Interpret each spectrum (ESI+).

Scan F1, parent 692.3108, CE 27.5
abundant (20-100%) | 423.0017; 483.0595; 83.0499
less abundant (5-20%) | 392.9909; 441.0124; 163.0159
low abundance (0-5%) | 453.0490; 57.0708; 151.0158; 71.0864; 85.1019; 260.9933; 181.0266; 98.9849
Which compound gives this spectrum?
No annotation. Elutes at 279 s.

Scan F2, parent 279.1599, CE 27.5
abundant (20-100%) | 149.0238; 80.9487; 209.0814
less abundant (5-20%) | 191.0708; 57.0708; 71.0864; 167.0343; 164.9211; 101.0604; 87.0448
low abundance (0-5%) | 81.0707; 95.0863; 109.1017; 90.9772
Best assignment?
Ion C16H23O4+, likely [M+H]+ of C16H22O4; structure open. Likely class: Benzene and substituted derivatives. Elutes at 280 s.
Structure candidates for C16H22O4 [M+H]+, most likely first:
- 2-O-pentan-2-yl 1-O-propyl benzene-1,2-dicarboxylate, CCCOC(=O)c1ccccc1C(=O)OC(C)CCC 6%
- Dibutyl phthalate, CCCCOC(=O)c1ccccc1C(=O)OCCCC 4%
- Diisobutyl phthalate, CC(C)COC(=O)c1ccccc1C(=O)OCC(C)C 3%
- other 87%
Peak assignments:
- 209.0814 C11H13O4+ loss of C5H10
- 191.0708 C11H11O3+ loss of C5H12O
- 167.0343 C8H7O4+
- 149.0238 C8H5O3+
- 101.0604 C5H9O2+
- 87.0448 C4H7O2+
- 81.0707 C6H9+
- 71.0864 C5H11+
- 57.0708 C4H9+

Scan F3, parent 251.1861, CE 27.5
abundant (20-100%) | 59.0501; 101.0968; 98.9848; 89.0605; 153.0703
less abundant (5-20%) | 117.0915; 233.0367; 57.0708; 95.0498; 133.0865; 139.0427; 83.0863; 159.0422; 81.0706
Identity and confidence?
Ion C12H27O5+, likely [M+H]+ of C12H26O5; structure open. Elutes at 280 s.
Peak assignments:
- 133.0865 C6H13O3+
- 117.0915 C6H13O2+
- 101.0968 C6H13O+
- 95.0498 C6H7O+
- 89.0605 C4H9O2+
- 83.0863 C6H11+
- 81.0706 C6H9+
- 59.0501 C3H7O+
- 57.0708 C4H9+

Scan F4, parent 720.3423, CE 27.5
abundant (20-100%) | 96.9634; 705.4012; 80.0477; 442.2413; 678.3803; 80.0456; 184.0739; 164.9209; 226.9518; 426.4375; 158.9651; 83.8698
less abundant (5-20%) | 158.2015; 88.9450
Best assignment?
Unassigned. Elutes at 282 s.

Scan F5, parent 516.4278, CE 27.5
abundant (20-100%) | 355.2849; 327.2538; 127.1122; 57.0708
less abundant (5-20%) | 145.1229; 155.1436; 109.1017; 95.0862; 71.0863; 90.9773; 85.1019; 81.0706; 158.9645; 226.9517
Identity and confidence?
Ion C29H58NO6+, likely [M+NH4]+ of C29H54O6; structure open. Likely class: Glycerolipids. Elutes at 283 s.
Peak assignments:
- 355.2849 C21H39O4+
- 327.2538 C19H35O4+
- 155.1436 C10H19O+
- 145.1229 C8H17O2+
- 127.1122 C8H15O+
- 109.1017 C8H13+
- 95.0862 C7H11+
- 85.1019 C6H13+
- 81.0706 C6H9+
- 71.0863 C5H11+
- 57.0708 C4H9+

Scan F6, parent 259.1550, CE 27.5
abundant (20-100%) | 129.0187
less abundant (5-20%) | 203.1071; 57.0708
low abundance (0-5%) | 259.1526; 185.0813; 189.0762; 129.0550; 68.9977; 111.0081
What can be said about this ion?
Ion C13H23O5+, likely [M+H]+ of C13H22O5; structure open. Likely class: Keto acids and derivatives. Elutes at 283 s.
Structure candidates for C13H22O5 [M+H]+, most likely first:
- bis(2-methylpropyl) 3-oxopentanedioate, CC(C)COC(=O)CC(=O)CC(=O)OCC(C)C 9%
- dibutyl 3-oxopentanedioate, CCCCOC(=O)CC(=O)CC(=O)OCCCC 8%
- dibutyl 2-acetylpropanedioate, CCCCOC(=O)C(C(C)=O)C(=O)OCCCC 6%
- bis(2-methylpropyl) 2-acetylpropanedioate, CC(=O)C(C(=O)OCC(C)C)C(=O)OCC(C)C 5%
- other 72%
Peak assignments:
- 259.1526 C13H23O5+ (precursor)
- 185.0813 C9H13O4+ loss of C4H10O
- 129.0187 C5H5O4+
- 57.0708 C4H9+

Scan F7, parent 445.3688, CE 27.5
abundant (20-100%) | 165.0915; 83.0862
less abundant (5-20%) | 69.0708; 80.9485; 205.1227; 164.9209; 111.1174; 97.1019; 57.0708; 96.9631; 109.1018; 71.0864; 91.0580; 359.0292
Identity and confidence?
The ion is C29H49O3+. Likely class: Prenol lipids. Elutes at 286 s.
Peak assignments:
- 205.1227 C13H17O2+
- 165.0915 C10H13O2+
- 111.1174 C8H15+
- 109.1018 C8H13+
- 97.1019 C7H13+
- 83.0862 C6H11+
- 71.0864 C5H11+
- 69.0708 C5H9+
- 57.0708 C4H9+

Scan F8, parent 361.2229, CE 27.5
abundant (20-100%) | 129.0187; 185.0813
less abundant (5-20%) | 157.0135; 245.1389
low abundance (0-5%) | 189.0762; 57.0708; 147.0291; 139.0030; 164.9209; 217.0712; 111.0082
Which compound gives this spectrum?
Putatively Tributyl citrate (C18H32O7, [M+H]+): CCCCOC(=O)CC(O)(CC(=O)OCCCC)C(=O)OCCCC Isomers are not excluded. Class: Organic acids and derivatives > Carboxylic acids and derivatives. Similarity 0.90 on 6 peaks. Elutes at 286 s.
Peak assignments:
- 185.0813 C9H13O4+
- 157.0135 C6H5O5+
- 129.0187 C5H5O4+
- 111.0082 C5H3O3+
- 57.0708 C4H9+

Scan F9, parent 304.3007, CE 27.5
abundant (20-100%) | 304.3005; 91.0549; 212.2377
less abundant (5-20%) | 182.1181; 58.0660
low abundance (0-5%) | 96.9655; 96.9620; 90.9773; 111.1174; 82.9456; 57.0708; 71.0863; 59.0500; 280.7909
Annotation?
[M]+ of C21H38N: Benzododecinium, CCCCCCCCCCCC[N+](C)(C)Cc1ccccc1, or an isomer much like it. Likely class: Benzene and substituted derivatives. Elutes at 288 s.
Structure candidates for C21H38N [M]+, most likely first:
- Benzododecinium, CCCCCCCCCCCC[N+](C)(C)Cc1ccccc1 97%
- other 3%
Peak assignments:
- 304.3005 C21H38N+ (precursor)
- 212.2377 C14H30N+ loss of C7H8
- 111.1174 C8H15+
- 91.0549 C7H7+
- 71.0863 C5H11+
- 58.0660 C3H8N+
- 57.0708 C4H9+

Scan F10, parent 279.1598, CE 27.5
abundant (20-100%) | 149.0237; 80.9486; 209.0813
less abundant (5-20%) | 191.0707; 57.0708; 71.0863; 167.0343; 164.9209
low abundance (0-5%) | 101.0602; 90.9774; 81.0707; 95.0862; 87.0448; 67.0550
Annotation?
Ion C16H23O4+, likely [M+H]+ of C16H22O4; structure open. Likely class: Benzene and substituted derivatives. Elutes at 290 s.
Structure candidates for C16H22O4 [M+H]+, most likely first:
- 2-O-pentan-2-yl 1-O-propyl benzene-1,2-dicarboxylate, CCCOC(=O)c1ccccc1C(=O)OC(C)CCC 6%
- Dibutyl phthalate, CCCCOC(=O)c1ccccc1C(=O)OCCCC 4%
- Diisobutyl phthalate, CC(C)COC(=O)c1ccccc1C(=O)OCC(C)C 3%
- other 87%
Peak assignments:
- 209.0813 C11H13O4+ loss of C5H10
- 191.0707 C11H11O3+ loss of C5H12O
- 167.0343 C8H7O4+
- 149.0237 C8H5O3+
- 101.0602 C5H9O2+
- 71.0863 C5H11+
- 57.0708 C4H9+

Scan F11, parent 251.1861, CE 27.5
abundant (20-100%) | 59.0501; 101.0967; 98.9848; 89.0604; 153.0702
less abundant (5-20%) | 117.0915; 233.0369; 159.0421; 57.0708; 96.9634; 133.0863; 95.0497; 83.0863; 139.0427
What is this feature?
Ion C12H27O5+, likely [M+H]+ of C12H26O5; structure open. Elutes at 290 s.
Peak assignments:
- 133.0863 C6H13O3+
- 117.0915 C6H13O2+
- 101.0967 C6H13O+
- 95.0497 C6H7O+
- 89.0604 C4H9O2+
- 83.0863 C6H11+
- 59.0501 C3H7O+
- 57.0708 C4H9+

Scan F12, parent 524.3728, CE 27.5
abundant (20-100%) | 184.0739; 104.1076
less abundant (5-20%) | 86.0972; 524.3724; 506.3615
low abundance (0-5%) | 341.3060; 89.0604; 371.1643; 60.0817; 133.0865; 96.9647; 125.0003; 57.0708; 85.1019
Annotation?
lysophosphatidylcholine; LPC 18:0; C26H54NO7P; [M+H]+. Branching and the place of the chain on the backbone are not determined. Elutes at 292 s.
Peak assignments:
- 524.3724 C26H55NO7P+ (precursor)
- 506.3615 C26H53NO6P+ loss of H2O
- 184.0739 C5H15NO4P+
- 104.1076 C5H14NO+
- 86.0972 C5H12N+

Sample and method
Species: Homo sapiens
MS platform: Thermo Q Exactive Orbitrap
Run details: extract: acetonitrile phase (polar lipids); material: adipose tissue; clinical group: healthy; extraction phase: ACN; chromatography: Reversed phase; Thermo Accucore C18 (150 x 2.1mm,2.6um); sample source: Abdominal WAT
Title: Lipidomic analysis of human abdominal and gluteal white adipose tissue depots
Accession: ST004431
